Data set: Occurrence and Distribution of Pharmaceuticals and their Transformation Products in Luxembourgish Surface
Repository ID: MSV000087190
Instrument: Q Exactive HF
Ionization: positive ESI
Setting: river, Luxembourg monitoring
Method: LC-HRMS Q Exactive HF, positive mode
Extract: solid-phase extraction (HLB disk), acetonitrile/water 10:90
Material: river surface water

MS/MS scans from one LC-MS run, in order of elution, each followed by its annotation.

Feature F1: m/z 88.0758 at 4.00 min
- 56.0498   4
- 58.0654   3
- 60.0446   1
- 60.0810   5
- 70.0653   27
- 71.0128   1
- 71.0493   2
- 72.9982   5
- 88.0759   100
Composition C4H10NO+; not identified further. Confidence 1.00.
Annotated peaks: 56.0498: C3H6N+ (loss of CH4O); 58.0654: C3H8N+ (loss of CH2O); 60.0446: C2H6NO+ (loss of C2H4); 60.0810: C3H10N+ (loss of CO); 70.0653: C4H8N+ (loss of H2O); 71.0493: C4H7O+ (loss of NH3); 88.0759: precursor

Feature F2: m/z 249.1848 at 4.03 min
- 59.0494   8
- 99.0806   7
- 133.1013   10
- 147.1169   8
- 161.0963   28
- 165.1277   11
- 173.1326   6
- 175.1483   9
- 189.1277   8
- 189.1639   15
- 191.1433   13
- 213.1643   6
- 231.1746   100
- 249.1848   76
Ion C16H25O2+, likely [M+H]+ of C16H24O2; structure open. Confidence 0.80.
Annotated peaks: 59.0494: C3H7O+; 99.0806: C6H11O+; 133.1013: C10H13+; 147.1169: C11H15+; 161.0963: C11H13O+ (loss of C5H12O); 165.1277: C11H17O+ (loss of C5H8O); 173.1326: C13H17+ (loss of C3H8O2); 175.1483: C13H19+ (loss of C3H6O2); 189.1277: C13H17O+ (loss of C3H8O); 189.1639: C14H21+ (loss of C2H4O2); 191.1433: C13H19O+ (loss of C3H6O); 213.1643: C16H21+ (loss of 2 H2O); 231.1746: C16H23O+ (loss of H2O); 249.1848: precursor

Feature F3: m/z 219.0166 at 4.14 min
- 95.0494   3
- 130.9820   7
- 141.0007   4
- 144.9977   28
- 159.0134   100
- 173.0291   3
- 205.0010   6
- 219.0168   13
No annotation.

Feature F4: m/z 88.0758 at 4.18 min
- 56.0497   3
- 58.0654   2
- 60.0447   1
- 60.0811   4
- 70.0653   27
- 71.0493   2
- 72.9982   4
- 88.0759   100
Composition C4H10NO+; not identified further. Confidence 1.00.
Annotated peaks: 56.0497: C3H6N+ (loss of CH4O); 58.0654: C3H8N+ (loss of CH2O); 60.0811: C3H10N+ (loss of CO); 70.0653: C4H8N+ (loss of H2O); 71.0493: C4H7O+ (loss of NH3); 88.0759: precursor

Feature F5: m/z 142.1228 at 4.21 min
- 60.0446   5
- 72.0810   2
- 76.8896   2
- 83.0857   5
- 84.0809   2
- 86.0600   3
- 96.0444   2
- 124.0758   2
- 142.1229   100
Ion C8H16NO+, likely [M+H]+ of C8H15NO; structure open. Confidence 0.92.
Structure candidates for C8H15NO [M+H]+, most likely first: N-Cyclohexylacetamide, CC(=O)NC1CCCCC1: 0.42; N-(4-methylpent-3-en-2-yl)acetamide, CC(=O)NC(C)C=C(C)C: 0.04; other: 0.54
Annotated peaks: 60.0446: C2H6NO+ (loss of C6H10); 72.0810: C4H10N+ (loss of C4H6O); 83.0857: C6H11+ (loss of C2H5NO); 84.0809: C5H10N+ (loss of C3H6O); 86.0600: C4H8NO+ (loss of C4H8); 142.1229: precursor

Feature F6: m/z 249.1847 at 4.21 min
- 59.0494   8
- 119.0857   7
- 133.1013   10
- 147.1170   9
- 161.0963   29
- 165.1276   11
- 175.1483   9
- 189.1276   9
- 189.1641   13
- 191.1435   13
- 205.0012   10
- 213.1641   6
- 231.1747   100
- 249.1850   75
Ion C16H25O2+, likely [M+H]+ of C16H24O2; structure open. Confidence 0.80.
Annotated peaks: 59.0494: C3H7O+; 119.0857: C9H11+; 133.1013: C10H13+; 147.1170: C11H15+; 161.0963: C11H13O+ (loss of C5H12O); 165.1276: C11H17O+ (loss of C5H8O); 175.1483: C13H19+ (loss of C3H6O2); 189.1276: C13H17O+ (loss of C3H8O); 189.1641: C14H21+ (loss of C2H4O2); 191.1435: C13H19O+ (loss of C3H6O); 213.1641: C16H21+ (loss of 2 H2O); 231.1747: C16H23O+ (loss of H2O); 249.1850: precursor

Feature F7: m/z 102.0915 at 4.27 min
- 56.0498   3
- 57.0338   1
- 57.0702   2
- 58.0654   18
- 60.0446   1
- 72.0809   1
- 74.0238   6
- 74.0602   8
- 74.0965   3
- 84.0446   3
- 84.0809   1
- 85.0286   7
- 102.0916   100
Composition C5H12NO+; not identified further. Confidence 1.00.
Annotated peaks: 56.0498: C3H6N+ (loss of C2H6O); 57.0338: C3H5O+ (loss of C2H7N); 57.0702: C4H9+ (loss of CH3NO); 58.0654: C3H8N+ (loss of C2H4O); 72.0809: C4H10N+ (loss of CH2O); 74.0602: C3H8NO+ (loss of C2H4); 74.0965: C4H12N+ (loss of CO); 84.0809: C5H10N+ (loss of H2O); 102.0916: precursor

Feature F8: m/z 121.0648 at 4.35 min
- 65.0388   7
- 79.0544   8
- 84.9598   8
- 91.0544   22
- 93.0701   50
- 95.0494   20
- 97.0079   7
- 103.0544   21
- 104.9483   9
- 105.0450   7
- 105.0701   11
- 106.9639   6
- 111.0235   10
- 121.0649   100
Composition C8H9O+; not identified further. Confidence 1.00.
Annotated peaks: 65.0388: C5H5+ (loss of C3H4O); 79.0544: C6H7+ (loss of C2H2O); 91.0544: C7H7+ (loss of CH2O); 93.0701: C7H9+ (loss of CO); 95.0494: C6H7O+ (loss of C2H2); 103.0544: C8H7+ (loss of H2O); 121.0649: precursor
